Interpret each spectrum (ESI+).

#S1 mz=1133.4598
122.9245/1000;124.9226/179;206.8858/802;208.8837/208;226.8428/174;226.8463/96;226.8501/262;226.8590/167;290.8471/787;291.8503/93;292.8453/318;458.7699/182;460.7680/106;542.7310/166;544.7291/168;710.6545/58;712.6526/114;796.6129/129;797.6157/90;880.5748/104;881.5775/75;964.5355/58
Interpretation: No annotation. CE 30.

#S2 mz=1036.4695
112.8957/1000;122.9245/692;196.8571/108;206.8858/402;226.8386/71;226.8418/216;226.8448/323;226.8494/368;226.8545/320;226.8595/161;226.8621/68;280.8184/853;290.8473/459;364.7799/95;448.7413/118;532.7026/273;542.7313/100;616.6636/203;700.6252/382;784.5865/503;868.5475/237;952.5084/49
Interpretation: No annotation. CE 30.

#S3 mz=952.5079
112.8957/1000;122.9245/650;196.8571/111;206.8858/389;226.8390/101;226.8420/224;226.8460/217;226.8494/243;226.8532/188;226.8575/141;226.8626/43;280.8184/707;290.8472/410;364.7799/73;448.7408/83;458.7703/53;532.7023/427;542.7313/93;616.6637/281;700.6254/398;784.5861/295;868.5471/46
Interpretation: Not annotated. CE 30.

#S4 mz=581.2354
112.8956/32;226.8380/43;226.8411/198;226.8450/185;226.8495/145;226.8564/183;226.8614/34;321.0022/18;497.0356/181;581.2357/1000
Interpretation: Not annotated. CE 30.

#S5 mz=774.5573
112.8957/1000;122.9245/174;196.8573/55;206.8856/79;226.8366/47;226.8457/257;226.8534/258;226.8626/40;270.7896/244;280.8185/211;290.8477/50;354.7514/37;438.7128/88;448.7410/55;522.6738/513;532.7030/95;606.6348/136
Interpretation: No confident match or formula. CE 30.

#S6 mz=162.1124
43.0178/14 C2H3O+;55.0543/12 C4H7+;60.0808/122 C3H10N+;73.0648/16 C4H9O+ (C3H7NO2 lost);76.0394/7;84.0808/14 C5H10N+ (C2H6O3 lost);85.0285/68 C4H5O2+ (C3H11NO lost);90.0550/18 C3H8NO2+ (C4H8O lost);98.0964/9 C6H12N+ (CH2O2 + H2O lost);100.0757/10 C5H10NO+ (C2H6O2 lost);102.0913/78 C5H12NO+ (C2H4O2 lost);103.0389/210 C4H7O3+ (C3H9N lost);105.0335/15;116.1070/10 C6H14NO+ (CH2O2 lost);126.0913/7;144.0655/7;144.1018/20 C7H14NO2+ (H2O lost);162.1123/1000 C7H16NO3+ precursor
Interpretation: Ion formula C7H16NO3+; adduct and structure open. Estimated probability 1.00. CE 30.

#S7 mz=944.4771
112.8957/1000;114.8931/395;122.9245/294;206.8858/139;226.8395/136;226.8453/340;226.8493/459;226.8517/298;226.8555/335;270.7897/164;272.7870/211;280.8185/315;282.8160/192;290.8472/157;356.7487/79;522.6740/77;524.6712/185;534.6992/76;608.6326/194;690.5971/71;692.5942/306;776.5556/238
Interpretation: Unassigned. CE 30.

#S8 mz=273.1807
84.0808/174 C5H10N+;86.0965/32 C5H12N+;98.0964/21 C6H12N+;102.0914/41 C5H12NO+;112.8955/19;114.8926/19;126.0912/14 C7H12NO+;130.0861/44 C6H12NO2+;186.1486/34 C10H20NO2+ (C3H5NO2 lost);226.8444/34;231.1703/52 C11H23N2O3+ (C2H2O lost);255.1704/44 C13H23N2O3+ (H2O lost);273.1808/1000 C13H25N2O4+ precursor
Interpretation: Likely formula C13H24N2O4 ([M+H]+, ion C13H25N2O4+). Class: Carboxylic acids and derivatives. Estimated probability 0.70. CE 30.
Ranked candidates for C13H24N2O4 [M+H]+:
- CC(=O)CC(C)NCCCCC(NC(C)=O)C(=O)O (0.09)
- 2-acetamido-6-(pentanoylamino)hexanoic acid, CCCCC(=O)NCCCCC(NC(C)=O)C(=O)O (0.06)
- other (0.85)

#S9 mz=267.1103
84.0809/22 C5H10N+;96.0444/8 C5H6NO+;130.0862/15 C6H12NO2+;226.8434/18;267.1105/1000 C11H20KN2O3+ precursor
Interpretation: Ion formula C11H20KN2O3+; adduct and structure open. Another ion of the same compound would help confirm this. Estimated probability 0.96. CE 30.

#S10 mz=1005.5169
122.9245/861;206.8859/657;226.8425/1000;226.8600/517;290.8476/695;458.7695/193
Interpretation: No confident match or formula. CE 30.

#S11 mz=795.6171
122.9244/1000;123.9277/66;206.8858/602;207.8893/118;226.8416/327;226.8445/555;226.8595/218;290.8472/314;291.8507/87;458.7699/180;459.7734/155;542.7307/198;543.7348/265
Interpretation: Unassigned. CE 30.

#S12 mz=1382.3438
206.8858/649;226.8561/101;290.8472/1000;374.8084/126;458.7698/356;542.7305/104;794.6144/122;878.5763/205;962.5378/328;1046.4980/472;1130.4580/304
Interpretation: Unknown. CE 30.

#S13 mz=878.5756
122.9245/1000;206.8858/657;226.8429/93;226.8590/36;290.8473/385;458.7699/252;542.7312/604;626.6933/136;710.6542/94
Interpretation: Not annotated. CE 30.

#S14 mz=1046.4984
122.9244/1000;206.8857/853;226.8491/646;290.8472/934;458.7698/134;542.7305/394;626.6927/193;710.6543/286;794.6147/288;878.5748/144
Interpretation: Not annotated. CE 30.

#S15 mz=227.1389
84.0808/906 C5H10N+;135.0916/46 C8H11N2+ (C3H8O3 lost);137.1070/19;149.1073/65 C9H13N2+ (C2H6O3 lost);191.1177/22;209.1281/49 C11H17N2O2+ (H2O lost);227.1389/1000 C11H19N2O3+ precursor
Interpretation: Likely formula C11H18N2O3 ([M+H]+, ion C11H19N2O3+). Class: Carboxylic acids and derivatives. Estimated probability 0.97. CE 30.
Ranked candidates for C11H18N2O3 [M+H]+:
- 1-(piperidine-2-carbonyl)pyrrolidine-2-carboxylic acid, O=C(O)C1CCCN1C(=O)C1CCCCN1 (0.19)
- other (0.81)

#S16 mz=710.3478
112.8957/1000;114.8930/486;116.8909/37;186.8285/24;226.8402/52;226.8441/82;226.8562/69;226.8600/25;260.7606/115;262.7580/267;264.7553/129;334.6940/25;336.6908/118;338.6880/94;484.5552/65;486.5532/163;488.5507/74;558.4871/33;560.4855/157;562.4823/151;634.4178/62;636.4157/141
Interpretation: Not annotated. CE 30.

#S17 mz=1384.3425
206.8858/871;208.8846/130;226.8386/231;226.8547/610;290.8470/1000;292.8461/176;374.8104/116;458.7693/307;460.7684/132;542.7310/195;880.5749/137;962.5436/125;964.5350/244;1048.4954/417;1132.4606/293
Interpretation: Unknown. CE 30.

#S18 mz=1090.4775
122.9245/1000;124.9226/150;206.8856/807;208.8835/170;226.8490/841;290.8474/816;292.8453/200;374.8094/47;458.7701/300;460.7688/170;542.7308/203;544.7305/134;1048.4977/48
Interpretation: Unassigned. CE 30.

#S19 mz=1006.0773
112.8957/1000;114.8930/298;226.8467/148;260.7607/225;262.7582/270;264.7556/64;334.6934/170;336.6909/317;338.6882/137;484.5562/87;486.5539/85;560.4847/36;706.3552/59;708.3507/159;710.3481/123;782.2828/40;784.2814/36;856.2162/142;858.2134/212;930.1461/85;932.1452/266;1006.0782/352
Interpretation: No confident match or formula. CE 30.

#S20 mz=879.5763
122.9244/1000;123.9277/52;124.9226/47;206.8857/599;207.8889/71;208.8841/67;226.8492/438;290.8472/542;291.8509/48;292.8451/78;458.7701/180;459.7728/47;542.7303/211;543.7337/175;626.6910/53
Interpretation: No confident match or formula. CE 30.

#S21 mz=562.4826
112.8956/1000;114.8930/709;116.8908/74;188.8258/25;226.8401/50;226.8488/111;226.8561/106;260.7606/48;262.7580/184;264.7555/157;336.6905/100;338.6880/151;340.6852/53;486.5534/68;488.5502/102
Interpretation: No annotation. CE 30.

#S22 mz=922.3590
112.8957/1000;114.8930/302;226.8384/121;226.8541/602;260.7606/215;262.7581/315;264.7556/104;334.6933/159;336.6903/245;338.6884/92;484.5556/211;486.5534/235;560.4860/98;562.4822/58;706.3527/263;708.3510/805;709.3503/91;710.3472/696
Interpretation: Unassigned. CE 30.

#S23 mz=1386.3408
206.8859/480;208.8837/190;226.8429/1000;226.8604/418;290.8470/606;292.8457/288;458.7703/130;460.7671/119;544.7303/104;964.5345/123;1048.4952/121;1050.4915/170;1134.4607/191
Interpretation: Not annotated. CE 30.

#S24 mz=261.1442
84.0808/22 C5H10N+;100.0756/24 C5H10NO+;112.8957/246;118.0861/36 C5H12NO2+;144.1020/164 C7H14NO2+;215.1389/299 C10H19N2O3+ (CH2O2 lost);216.1018/32;226.8445/66;261.1444/1000 C11H21N2O5+ precursor
Interpretation: Likely formula C11H20N2O5 ([M+H]+, ion C11H21N2O5+). Estimated probability 0.91. CE 30.

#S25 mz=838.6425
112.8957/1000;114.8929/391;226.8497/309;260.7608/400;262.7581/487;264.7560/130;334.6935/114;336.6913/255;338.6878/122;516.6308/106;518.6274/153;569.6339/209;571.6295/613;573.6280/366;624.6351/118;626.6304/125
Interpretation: No confident match or formula. CE 30.
